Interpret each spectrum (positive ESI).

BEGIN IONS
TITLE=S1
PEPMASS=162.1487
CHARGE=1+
58.0659 8 C3H8N+
76.0763 6 C3H10NO+ (loss of C5H10O)
86.0971 15 C5H12N+ (loss of C3H8O2)
102.0917 11 C5H12NO+ (loss of C3H8O)
126.1280 13 C8H16N+ (loss of 2 H2O)
127.1118 12 C8H15O+ (loss of H2O + NH3)
144.1384 73 C8H18NO+ (loss of H2O)
162.1488 100 precursor
END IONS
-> Ion formula C8H20NO2+; adduct and structure open. Confidence 0.99. RT = 23.8 min

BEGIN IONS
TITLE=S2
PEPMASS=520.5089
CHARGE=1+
57.0707 5 C4H9+
149.0604 6
177.0547 88
195.0653 20
233.1188 19
264.2688 48 C18H34N+
280.2645 9 C18H34NO+
282.2819 6
502.4981 50 C34H64NO+ (loss of H2O)
520.5089 100 precursor
END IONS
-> ceramide; Cer 18:1;O2/16:0; C34H67NO3; [M+H-H2O]+. Double-bond positions are not determined. RT = 23.6 min

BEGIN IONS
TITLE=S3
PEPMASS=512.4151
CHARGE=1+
89.0603 28 C4H9O2+
133.0862 66 C6H13O3+
177.1122 26 C8H17O4+
327.2011 100 C14H31O8+
END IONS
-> Ion C26H58NO8+, likely [M+NH4]+ of C26H54O8; structure open. Likely class: Organooxygen compounds. Confidence 0.93. RT = 23.8 min.
Structure candidates for C26H54O8 [M+NH4]+, most likely first: Dodecylheptaglycol, CCCCCCCCCCCCOCCOCCOCCOCCOCCOCCOCCO 0.30; CCCCCCCCCCC(C)OCCOCCOCCOCCOCCOCCOCCO (in silico) 0.05; other 0.65

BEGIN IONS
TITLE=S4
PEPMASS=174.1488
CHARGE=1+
72.0816 31 C4H10N+
98.0970 5 C6H12N+ (loss of C3H8O2)
114.0916 100 C6H12NO+ (loss of C3H8O)
116.1078 5 C6H14NO+ (loss of C3H6O)
130.9791 7
132.1021 21 C6H14NO2+ (loss of C3H6)
139.0757 14
156.1388 11 C9H18NO+ (loss of H2O)
157.0864 5
174.1490 30 precursor
END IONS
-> Ion C9H20NO2+, likely [M+H]+ of C9H19NO2; structure open. Confidence 0.97. RT = 23.8 min.
Structure candidates for C9H19NO2 [M+H]+, most likely first: CC(=O)CC(C)NC(C)(C)CO (in silico) 0.14; other 0.86

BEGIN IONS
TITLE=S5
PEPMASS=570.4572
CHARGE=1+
89.0603 46 C4H9O2+
133.0861 69 C6H13O3+
177.1125 32 C8H17O4+
221.1381 6 C10H21O5+
259.2532 5
283.1748 6 C12H27O7+
327.2001 7 C14H31O8+
351.8142 4
371.2271 100 C16H35O9+
545.4582 4
570.4590 16 precursor
END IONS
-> Ion C29H64NO9+, likely [M+NH4]+ of C29H60O9; structure open. Confidence 0.93. RT = 23.7 min.
Structure candidates for C29H60O9 [M+NH4]+, most likely first: CCCCCCCCCCCC(C)OCCOCCOCCOCCOCCOCCOCCOCCO 0.23; CCCCCCCCCCCCCOCCOCCOCCOCCOCCOCCOCCOCCO 0.06; CCCCCCC(CCCCCC)OCCOCCOCCOCCOCCOCCOCCOCCO (in silico) 0.03; other 0.68

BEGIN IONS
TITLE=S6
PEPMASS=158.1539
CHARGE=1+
57.0708 2 C4H9+
58.0660 2 C3H8N+
70.9439 13
70.9479 2
83.9111 1
87.0562 1
95.0858 2 C7H11+ (loss of C2H9NO)
99.0446 2
100.0762 2 C5H10NO+ (loss of C4H10)
102.0917 19 C5H12NO+ (loss of C4H8)
112.0744 1
114.0916 1 C6H12NO+ (loss of C3H8)
116.0711 2
140.1073 4
158.1541 100 precursor
END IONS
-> Ion C9H20NO+, likely [M+H]+ of C9H19NO; structure open. Confidence 0.90. RT = 23.4 min

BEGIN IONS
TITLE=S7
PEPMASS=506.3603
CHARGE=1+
264.2686 100 C18H34N+
365.3045 18 C23H41O3+
390.3728 35
408.3837 28 C26H50NO2+ (loss of H3PO4)
488.3498 30 C26H51NO5P+ (loss of H2O)
END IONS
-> [M+H]+ of CerP 26:1;O2, C26H52NO6P. Confidence 0.96. RT = 23.7 min

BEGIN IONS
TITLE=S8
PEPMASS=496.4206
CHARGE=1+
71.9299 15
89.0603 21
104.1077 6
133.0861 33
177.1124 14
184.0737 14
195.1244 4
283.1755 100 C12H27O7+
283.2058 5
END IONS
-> Ion C26H58NO7+, likely [M+NH4]+ of C26H54O7; structure open. Likely class: Organooxygen compounds. Confidence 0.91. RT = 23.6 min.
Structure candidates for C26H54O7 [M+NH4]+, most likely first: 3,6,9,12,15,18-Hexaoxadotriacontan-1-ol, CCCCCCCCCCCCCCOCCOCCOCCOCCOCCOCCO 0.28; CCCCCCCCCCCCC(C)OCCOCCOCCOCCOCCOCCO (in silico) 0.07; other 0.65

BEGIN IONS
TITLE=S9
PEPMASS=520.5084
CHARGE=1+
57.0708 13 C4H9+
71.0861 4 C5H11+
85.1018 4 C6H13+
133.0863 4
149.0597 5
177.0547 87
195.0648 24
213.0761 6
233.1168 20
239.0942 4
264.2686 39 C18H34N+
280.2648 6 C18H34NO+
282.2805 4
502.4984 47 C34H64NO+ (loss of H2O)
520.5085 100 precursor
END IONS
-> Level 3: Cer 18:1;O2/16:0 | C34H67NO3 | [M+H-H2O]+. Double-bond positions are not determined. RT = 23.8 min

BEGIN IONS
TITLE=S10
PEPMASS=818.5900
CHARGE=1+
184.0735 44
633.5814 100 C41H77O4+
END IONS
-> phosphatidylserine; PS 38:1; C44H84NO10P; [M+H]+. Sum composition; the individual chains are not resolved. RT = 23.6 min

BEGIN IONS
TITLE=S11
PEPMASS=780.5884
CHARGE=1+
184.0735 6
247.3029 5
389.3057 100 C25H41O3+
390.3097 24
391.3142 19
392.2914 25 C20H43NO4P+
526.1031 5
600.5656 8
780.5908 6 precursor
END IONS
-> Ion formula C45H83NO7P+; adduct and structure open. Likely class: Glycerophospholipids. Confidence 0.99. RT = 23.4 min

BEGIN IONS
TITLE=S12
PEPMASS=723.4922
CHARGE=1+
120.9663 16
603.5343 42 C37H72NaO4+
625.5164 100 C39H70NaO4+ (loss of H3PO4)
723.4932 40 precursor
END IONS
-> Ion C39H73NaO8P+, likely [M+Na]+ of C39H73O8P; structure open. Likely class: Glycerophospholipids. Confidence 0.97. RT = 23.8 min

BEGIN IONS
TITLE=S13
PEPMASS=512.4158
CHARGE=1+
89.0604 27 C4H9O2+
133.0861 42 C6H13O3+
177.1125 22 C8H17O4+
191.8721 4
221.1391 5 C10H21O5+
327.2014 100 C14H31O8+
END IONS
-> Ion C26H58NO8+, likely [M+NH4]+ of C26H54O8; structure open. Confidence 0.94. RT = 23.5 min.
Structure candidates for C26H54O8 [M+NH4]+, most likely first: Dodecylheptaglycol, CCCCCCCCCCCCOCCOCCOCCOCCOCCOCCOCCO 0.18; CCCCCCCCCCC(C)OCCOCCOCCOCCOCCOCCOCCO (in silico) 0.07; CCCCCCCC(CCCC)OCCOCCOCCOCCOCCOCCOCCO 0.06; other 0.69

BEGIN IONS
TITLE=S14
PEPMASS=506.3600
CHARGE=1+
264.2685 100 C18H34N+
365.3048 9 C23H41O3+
390.3727 32
408.3833 26 C26H50NO2+ (loss of H3PO4)
488.3500 30 C26H51NO5P+ (loss of H2O)
END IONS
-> [M+H]+ of CerP 26:1;O2, C26H52NO6P. Confidence 0.97. RT = 23.8 min

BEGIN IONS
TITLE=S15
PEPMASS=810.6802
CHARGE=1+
184.0734 39
207.9985 4
247.2423 5 C18H31+
252.2686 8 C17H34N+
264.2686 84 C18H34N+
282.2791 5 C18H36NO+
384.3831 10 C24H50NO2+
537.4888 6 C34H65O4+
551.5008 4
618.6176 15 C41H80NO2+
630.6184 100 C42H80NO2+
632.6337 16 C42H82NO2+
648.6296 30 C42H82NO3+
810.6901 14 precursor
END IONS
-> hexosylceramide; HexCer 18:1;O2/24:1; C48H91NO8; [M+H]+. Double-bond positions are not determined. RT = 23.4 min

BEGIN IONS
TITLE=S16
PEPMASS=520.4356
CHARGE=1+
57.0707 7 C4H9+
85.1020 5 C6H13+
177.0546 100 C10H9O3+
195.0655 20 C10H11O4+
213.0751 14
233.1179 22 C14H17O3+
264.2692 35 C18H34N+
280.2628 5 C18H34NO+
282.2800 4 C18H36NO+
502.4984 46
END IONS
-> Ion formula C32H58NO4+; adduct and structure open. Likely class: Cinnamic acids and derivatives. Confidence 0.99. RT = 23.6 min

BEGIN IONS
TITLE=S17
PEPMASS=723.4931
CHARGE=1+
120.9664 21
603.5345 46 C37H72NaO4+
625.5167 100 C39H70NaO4+ (loss of H3PO4)
723.4939 38 precursor
END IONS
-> Ion C39H73NaO8P+, likely [M+Na]+ of C39H73O8P; structure open. Confidence 0.97. RT = 23.6 min

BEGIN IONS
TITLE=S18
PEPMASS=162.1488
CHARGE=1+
58.0659 7 C3H8N+
76.0764 4 C3H10NO+ (loss of C5H10O)
86.0970 12 C5H12N+ (loss of C3H8O2)
102.0918 8 C5H12NO+ (loss of C3H8O)
126.1277 16 C8H16N+ (loss of 2 H2O)
127.1119 11 C8H15O+ (loss of H2O + NH3)
144.1384 78 C8H18NO+ (loss of H2O)
162.1489 100 precursor
END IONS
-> Ion formula C8H20NO2+; adduct and structure open. Confidence 0.99. RT = 23.6 min

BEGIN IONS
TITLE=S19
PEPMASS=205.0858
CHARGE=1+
62.9029 5
87.0447 100 C4H7O2+
149.0235 83 C8H5O3+ (loss of C4H8)
196.0696 5
END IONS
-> Ion formula C12H13O3+; adduct and structure open. Confidence 0.94. RT = 23.6 min

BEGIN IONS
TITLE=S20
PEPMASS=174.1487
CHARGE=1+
72.0451 5 C3H6NO+
72.0816 34 C4H10N+
85.0655 4 C5H9O+ (loss of C4H11NO)
97.0654 6 C6H9O+ (loss of C3H11NO)
98.0972 6 C6H12N+ (loss of C3H8O2)
114.0917 100 C6H12NO+ (loss of C3H8O)
116.1072 6 C6H14NO+ (loss of C3H6O)
132.1023 23 C6H14NO2+ (loss of C3H6)
139.0758 15
157.0867 4
174.1491 24 precursor
END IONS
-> Ion C9H20NO2+, likely [M+H]+ of C9H19NO2; structure open. Confidence 0.96. RT = 23.6 min.
Structure candidates for C9H19NO2 [M+H]+, most likely first: CC(=O)CC(C)NC(C)(C)CO (in silico) 0.14; other 0.86

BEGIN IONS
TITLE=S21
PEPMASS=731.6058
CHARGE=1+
69.0455 16 C3H5N2+
184.0735 100
339.2881 11 C21H39O3+
340.2935 8
END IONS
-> Lipid: SM 36:1;O2 (C41H83N2O6P, [M+H]+). Only the total of carbons and double bonds is known. RT = 23.6 min

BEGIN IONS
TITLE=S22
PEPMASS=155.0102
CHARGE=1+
57.0343 9 C3H5O+ (loss of H3PO4)
67.0550 5
95.0862 5
98.9847 100 H4O4P+ (loss of C3H4O)
109.1016 15
137.1073 14
155.0108 37 precursor
END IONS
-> Ion formula C3H8O5P+; adduct and structure open. Confidence 0.99. RT = 23.4 min.
Structure candidates for C3H9O6P [M+H-H2O]+, most likely first: Glycerol 3-phosphate, O=P(O)(O)OCC(O)CO 0.30; other 0.70

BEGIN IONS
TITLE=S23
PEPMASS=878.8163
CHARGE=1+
551.5040 30 C35H67O4+
577.5199 65 C37H69O4+
579.5345 68 C37H71O4+
591.5340 7 C38H71O4+
605.5505 100 C39H73O4+
END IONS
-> Level 3: TG 52:1 | C55H104O6 | [M+NH4]+. RT = 23.7 min

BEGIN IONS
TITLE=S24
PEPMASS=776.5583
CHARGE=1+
76.0766 9 C3H10NO+
184.0735 18
355.0687 14
371.1017 11
385.2740 100 C25H37O3+
387.2893 14 C25H39O3+
392.2928 31 C20H43NO4P+
429.0880 8
END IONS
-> Ion formula C45H79NO7P+; adduct and structure open. Likely class: Glycerophospholipids. Confidence 1.00. RT = 23.4 min

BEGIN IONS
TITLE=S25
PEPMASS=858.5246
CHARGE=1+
184.0733 100
207.9984 89 C3H8NNaO6P+
575.5002 21 C35H68NaO4+
651.5314 11
673.5136 25
673.6140 7
858.5198 17 precursor
END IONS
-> Ion formula C46H78NNaO10P+; adduct and structure open. Confidence 0.94. RT = 23.5 min

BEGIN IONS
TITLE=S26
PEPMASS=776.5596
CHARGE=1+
76.0765 10 C3H10NO+
184.0735 22
355.0697 13
371.1023 10
385.2737 100 C25H37O3+
392.2917 25 C20H43NO4P+
429.0878 5
723.8864 7
END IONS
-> Ion formula C45H79NO7P+; adduct and structure open. Likely class: Glycerophospholipids. Confidence 1.00. RT = 23.8 min

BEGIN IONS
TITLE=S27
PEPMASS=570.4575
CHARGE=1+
89.0603 53 C4H9O2+
133.0860 90 C6H13O3+
177.1125 32 C8H17O4+
327.2000 7 C14H31O8+
371.2276 100 C16H35O9+
495.7668 5
502.7820 5
523.5064 5
570.4649 6
END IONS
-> Ion C29H64NO9+, likely [M+NH4]+ of C29H60O9; structure open. Confidence 0.92. RT = 23.5 min.
Structure candidates for C29H60O9 [M+NH4]+, most likely first: CCCCCCCCCCCC(C)OCCOCCOCCOCCOCCOCCOCCOCCO 0.23; CCCCCCCCCCCCCOCCOCCOCCOCCOCCOCCOCCOCCO 0.06; CCCCCCC(CCCCCC)OCCOCCOCCOCCOCCOCCOCCOCCO (in silico) 0.03; other 0.68

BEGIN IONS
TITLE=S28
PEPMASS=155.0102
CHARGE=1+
57.0343 5 C3H5O+ (loss of H3PO4)
67.0551 6
95.0862 6
98.9847 100 H4O4P+ (loss of C3H4O)
109.1015 20
137.0968 5
137.1076 12
155.0106 42 precursor
END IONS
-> Ion formula C3H8O5P+; adduct and structure open. Confidence 0.99. RT = 23.6 min.
Structure candidates for C3H9O6P [M+H-H2O]+, most likely first: Glycerol 3-phosphate, O=P(O)(O)OCC(O)CO 0.30; other 0.70

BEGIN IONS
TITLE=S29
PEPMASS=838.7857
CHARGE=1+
184.0736 21
537.4901 15 C34H65O4+
551.5040 37 C35H67O4+
565.5194 43 C36H69O4+
579.5364 17 C37H71O4+
651.5269 8
652.5372 11
653.5449 100
END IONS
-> triacylglycerol; TG 49:0; C52H100O6; [M+NH4]+. RT = 23.4 min

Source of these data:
Species: Mus musculus
Acquired on: Q Exactive
Run details: material: whole brain; genotype: wild type; extract: chloroform lipid extract, 3x diluted
Data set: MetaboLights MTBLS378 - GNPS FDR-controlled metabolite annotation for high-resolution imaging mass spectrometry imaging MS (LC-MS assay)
